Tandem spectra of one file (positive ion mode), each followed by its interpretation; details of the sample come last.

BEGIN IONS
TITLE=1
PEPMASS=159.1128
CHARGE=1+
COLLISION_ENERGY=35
55.0544 12 C4H7+
72.0812 100 C4H10N+ loss of C3H5NO2
73.0652 27 C4H9O+ loss of C3H6N2O
84.1097 6
90.8906 6
100.0397 18 C4H6NO2+ loss of C3H9N
113.0445 6
115.0754 5 C6H11O2+ loss of CH4N2
142.0869 72 C7H12NO2+ loss of NH3
159.1132 15 C7H15N2O2+ (precursor)
END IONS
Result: Ion C7H15N2O2+, likely [M+H]+ of C7H14N2O2; structure open. tR 298 s.

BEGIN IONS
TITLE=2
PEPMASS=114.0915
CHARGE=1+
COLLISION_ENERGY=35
55.0182 3 C3H3O+ loss of C3H9N
55.0544 6 C4H7+ loss of C2H5NO
69.0703 13 C5H9+ loss of CH3NO
74.0725 1
79.0547 18 C6H7+ loss of H2O + NH3
92.0568 2
96.0813 9 C6H10N+ loss of H2O
97.0651 3 C6H9O+ loss of NH3
99.1357 1
114.0919 100 C6H12NO+ (precursor)
END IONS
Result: Ion formula C6H12NO+; adduct and structure open. tR 302 s.

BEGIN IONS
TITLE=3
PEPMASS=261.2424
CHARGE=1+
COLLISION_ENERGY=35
57.0701 25 C4H9+
59.0495 100 C3H7O+
71.0860 41 C5H11+
85.1015 32 C6H13+
103.0758 46 C5H11O2+
112.8963 54
113.9071 7
139.1726 7
END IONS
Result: Ion C15H33O3+, likely [M+H]+ of C15H32O3; structure open. tR 295 s.
Structure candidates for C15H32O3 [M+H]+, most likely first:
- 1-[2-(2-methoxyethoxy)ethoxy]decane, CCCCCCCCCCOCCOCCOC (45%)
- not listed (55%)

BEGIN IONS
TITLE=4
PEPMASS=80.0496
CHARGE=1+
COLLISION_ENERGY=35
53.0388 8 C4H5+ loss of HCN
60.9636 2
67.9432 2
80.0499 100 C5H6N+ (precursor)
END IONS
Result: Ion formula C5H6N+; adduct and structure open. tR 299 s.

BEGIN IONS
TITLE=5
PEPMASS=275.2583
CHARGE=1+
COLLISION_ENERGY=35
57.0703 49 C4H9+
59.0496 100 C3H7O+
71.0860 43 C5H11+
85.1017 32 C6H13+
117.0915 3
END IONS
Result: Ion C16H35O3+, likely [M+H]+ of C16H34O3; structure open. tR 307 s.
Structure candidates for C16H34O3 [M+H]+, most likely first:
- 1-(1-decoxypropan-2-yloxy)propan-2-ol, CCCCCCCCCCOCC(C)OCC(C)O (11%)
- CC(C)CCCC(C)CCOCC(C)OCC(C)O (in silico) (8%)
- not listed (81%)

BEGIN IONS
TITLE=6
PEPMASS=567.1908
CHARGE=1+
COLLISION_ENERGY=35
152.0574 100 C5H6N5O+
284.1001 13
END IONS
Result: Ion C20H27N10O10+, likely [2M+H]+ of C10H13N5O5; structure open. This ion alone may not settle the call. tR 297 s.

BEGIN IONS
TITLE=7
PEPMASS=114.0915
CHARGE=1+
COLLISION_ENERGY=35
55.0182 2 C3H3O+ loss of C3H9N
55.0545 5 C4H7+ loss of C2H5NO
59.8967 1
67.0546 1 C5H7+ loss of CH5NO
68.0497 2 C4H6N+ loss of C2H6O
69.0703 14 C5H9+ loss of CH3NO
72.0811 2 C4H10N+ loss of C2H2O
79.0547 14 C6H7+ loss of H2O + NH3
96.0813 9 C6H10N+ loss of H2O
97.0652 4 C6H9O+ loss of NH3
114.0919 100 C6H12NO+ (precursor)
END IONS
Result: Ion formula C6H12NO+; adduct and structure open. tR 297 s.

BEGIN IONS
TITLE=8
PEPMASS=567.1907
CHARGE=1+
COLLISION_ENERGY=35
72.0811 18 C4H10N+
112.8957 22
152.0573 100 C5H6N5O+
232.9673 21
257.9312 18
538.8145 21
END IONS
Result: Ion C20H27N10O10+, likely [2M+H]+ of C10H13N5O5; structure open. This ion alone may not settle the call. tR 303 s.

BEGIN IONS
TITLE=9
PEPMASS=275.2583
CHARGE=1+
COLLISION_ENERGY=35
57.0703 45 C4H9+
59.0495 100 C3H7O+
71.0860 43 C5H11+
85.1017 34 C6H13+
117.0914 4
END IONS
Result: Ion C16H35O3+, likely [M+H]+ of C16H34O3; structure open. tR 297 s.
Structure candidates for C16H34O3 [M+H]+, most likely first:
- 1-(1-decoxypropan-2-yloxy)propan-2-ol, CCCCCCCCCCOCC(C)OCC(C)O (11%)
- CC(C)CCCC(C)CCOCC(C)OCC(C)O (in silico) (8%)
- not listed (81%)

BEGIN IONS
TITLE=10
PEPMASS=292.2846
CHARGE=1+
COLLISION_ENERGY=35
57.0703 45 C4H9+
59.0495 100 C3H7O+
71.0860 46 C5H11+
85.1016 43 C6H13+
117.0914 17 C6H13O2+
135.1021 11 C6H15O3+
END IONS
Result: Ion C16H38NO3+, likely [M+NH4]+ of C16H34O3; structure open. tR 306 s.

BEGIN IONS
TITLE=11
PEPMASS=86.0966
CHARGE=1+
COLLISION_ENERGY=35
56.0498 58 C3H6N+ loss of C2H6
57.0576 42
69.0701 100 C5H9+ loss of NH3
86.0967 100 C5H12N+ (precursor)
END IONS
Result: Ion C5H12N+, likely [M+H]+ of C5H11N; structure open. tR 304 s.
Structure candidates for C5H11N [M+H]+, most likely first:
- pentan-2-imine, CCCC(C)=N (6%)
- 2-methylbutan-1-imine, CCC(C)C=N (6%)
- not listed (88%)

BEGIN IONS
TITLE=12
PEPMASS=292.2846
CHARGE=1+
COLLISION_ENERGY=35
57.0702 45 C4H9+
59.0495 100 C3H7O+
71.0860 50 C5H11+
85.1016 42 C6H13+
117.0915 14 C6H13O2+
135.1020 7 C6H15O3+
END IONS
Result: Ion C16H38NO3+, likely [M+NH4]+ of C16H34O3; structure open. tR 295 s.

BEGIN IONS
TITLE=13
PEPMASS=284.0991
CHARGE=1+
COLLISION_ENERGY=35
135.0307 4
152.0575 100 C5H6N5O+
153.0413 7 C5H5N4O2+
END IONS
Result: Ion C10H14N5O5+, likely [M+H]+ of C10H13N5O5; structure open. Class: Purine nucleosides. tR 302 s.
Structure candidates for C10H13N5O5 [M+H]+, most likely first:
- Guanosine, Nc1nc2c(ncn2C2OC(CO)C(O)C2O)c(=O)[nH]1 (43%)
- not listed (57%)

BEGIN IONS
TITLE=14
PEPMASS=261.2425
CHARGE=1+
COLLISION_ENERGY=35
53.9113 4
57.0703 39 C4H9+
59.0495 100 C3H7O+
71.0860 30 C5H11+
82.0006 5
85.1014 20 C6H13+
88.0562 5
103.0759 41 C5H11O2+
112.8962 32
146.0273 5
END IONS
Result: Ion C15H33O3+, likely [M+H]+ of C15H32O3; structure open. Class: Organooxygen compounds. tR 304 s.
Structure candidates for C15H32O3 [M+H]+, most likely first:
- 1-[2-(2-methoxyethoxy)ethoxy]decane, CCCCCCCCCCOCCOCCOC (45%)
- not listed (55%)

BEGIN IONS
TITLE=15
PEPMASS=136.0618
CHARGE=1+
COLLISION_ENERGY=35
53.8936 7
94.0408 7 C4H4N3+ loss of CH2N2
119.0357 12 C5H3N4+ loss of NH3
136.0623 100 C5H6N5+ (precursor)
END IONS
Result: Ion formula C5H6N5+; adduct and structure open. tR 301 s.

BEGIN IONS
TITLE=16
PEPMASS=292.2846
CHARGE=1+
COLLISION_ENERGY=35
57.0703 52 C4H9+
59.0495 100 C3H7O+
71.0860 56 C5H11+
85.1017 42 C6H13+
99.1173 6 C7H15+
117.0917 16 C6H13O2+
135.1019 9 C6H15O3+
END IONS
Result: Ion C16H38NO3+, likely [M+NH4]+ of C16H34O3; structure open. tR 301 s.

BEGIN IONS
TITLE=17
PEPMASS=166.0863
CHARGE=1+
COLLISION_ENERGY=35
79.0545 3
93.0703 3
103.0547 25 C8H7+ loss of CH5NO2
120.0813 100 C8H10N+ phenylalanine immonium
166.0868 4 C9H12NO2+ (precursor)
END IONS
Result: Best structure, with high confidence: Phenylalanine, NC(Cc1ccccc1)C(=O)O (C9H11NO2, [M+H]+). tR 299 s.
Structure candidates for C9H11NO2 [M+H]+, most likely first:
- Phenylalanine, NC(Cc1ccccc1)C(=O)O (95%)
- not listed (5%)

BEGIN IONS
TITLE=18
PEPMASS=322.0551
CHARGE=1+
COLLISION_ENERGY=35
82.1164 7
85.1016 12
89.0602 43 C4H9O2+
112.8961 19
114.8932 15
190.0133 20 C5H5KN5O+
221.1010 9
322.0561 100 C10H13KN5O5+ (precursor)
END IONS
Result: Ion C10H13KN5O5+, likely [M+K]+ of C10H13N5O5; structure open. This ion alone may not settle the call. tR 304 s.

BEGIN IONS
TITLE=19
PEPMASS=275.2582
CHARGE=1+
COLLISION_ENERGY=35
57.0338 3
57.0703 52 C4H9+
59.0495 100 C3H7O+
69.0702 4 C5H9+
71.0860 44 C5H11+
85.1017 36 C6H13+
117.0914 4
END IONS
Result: Ion C16H35O3+, likely [M+H]+ of C16H34O3; structure open. tR 302 s.
Structure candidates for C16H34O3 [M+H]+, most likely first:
- 1-(1-decoxypropan-2-yloxy)propan-2-ol, CCCCCCCCCCOCC(C)OCC(C)O (11%)
- CC(C)CCCC(C)CCOCC(C)OCC(C)O (in silico) (8%)
- not listed (81%)

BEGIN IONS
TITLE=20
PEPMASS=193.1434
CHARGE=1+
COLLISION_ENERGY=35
59.0495 100 C3H7O+
82.8893 4
150.9927 5
152.0574 8
155.8644 6
END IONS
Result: Ion formula C9H21O4+; adduct and structure open. tR 301 s.

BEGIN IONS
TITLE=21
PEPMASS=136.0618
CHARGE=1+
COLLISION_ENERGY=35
94.0405 6 C4H4N3+ loss of CH2N2
119.0355 22 C5H3N4+ loss of NH3
136.0623 100 C5H6N5+ (precursor)
END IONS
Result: Ion formula C5H6N5+; adduct and structure open. tR 306 s.

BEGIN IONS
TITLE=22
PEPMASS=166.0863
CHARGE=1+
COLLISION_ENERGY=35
103.0547 29 C8H7+ loss of CH5NO2
120.0813 100 C8H10N+ loss of CH2O2
122.0776 3
128.1243 3
166.0867 4 C9H12NO2+ (precursor)
END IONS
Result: Ion C9H12NO2+, likely [M+H]+ of C9H11NO2; structure open. tR 304 s.
Structure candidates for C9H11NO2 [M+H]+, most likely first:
- Phenylalanine, NC(Cc1ccccc1)C(=O)O (37%)
- Atrolactamide, CC(O)(C(N)=O)c1ccccc1 (3%)
- not listed (60%)

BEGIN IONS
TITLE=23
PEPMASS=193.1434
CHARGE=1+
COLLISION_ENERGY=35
55.8898 4
57.0338 6 C3H5O+
59.0495 100 C3H7O+
72.0580 4
END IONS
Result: Ion formula C9H21O4+; adduct and structure open. tR 306 s.
Structure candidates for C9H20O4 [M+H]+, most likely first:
- 2-[2-(2-hydroxypropoxy)propoxy]propan-1-ol, CC(O)COC(C)COC(C)CO (30%)
- CC(CO)OCCCOCCCO (in silico) (3%)
- not listed (67%)

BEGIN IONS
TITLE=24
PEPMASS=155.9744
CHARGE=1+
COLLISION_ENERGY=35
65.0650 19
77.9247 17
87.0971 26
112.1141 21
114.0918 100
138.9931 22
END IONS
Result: No confident match or formula. tR 306 s.

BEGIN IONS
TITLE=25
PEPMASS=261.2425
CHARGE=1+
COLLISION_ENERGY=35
57.0703 45 C4H9+
59.0495 100 C3H7O+
71.0860 35 C5H11+
74.9262 4
85.1017 23 C6H13+
87.9761 4
103.0759 38 C5H11O2+
105.9962 4
112.8962 31
142.8580 4
211.1121 5
219.2756 4
END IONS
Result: Ion C15H33O3+, likely [M+H]+ of C15H32O3; structure open. Class: Organooxygen compounds. tR 298 s.
Structure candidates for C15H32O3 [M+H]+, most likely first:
- 1-[2-(2-methoxyethoxy)ethoxy]decane, CCCCCCCCCCOCCOCCOC (45%)
- not listed (55%)

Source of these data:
Sample origin: Vibrio cholerae
Acquired on: Thermo Fusion Orbitrap
Run details: method: hilic pos; material: bacterial cells; strain: N16961 background; sample source: Bacterial origin; factor: mutanat
Study: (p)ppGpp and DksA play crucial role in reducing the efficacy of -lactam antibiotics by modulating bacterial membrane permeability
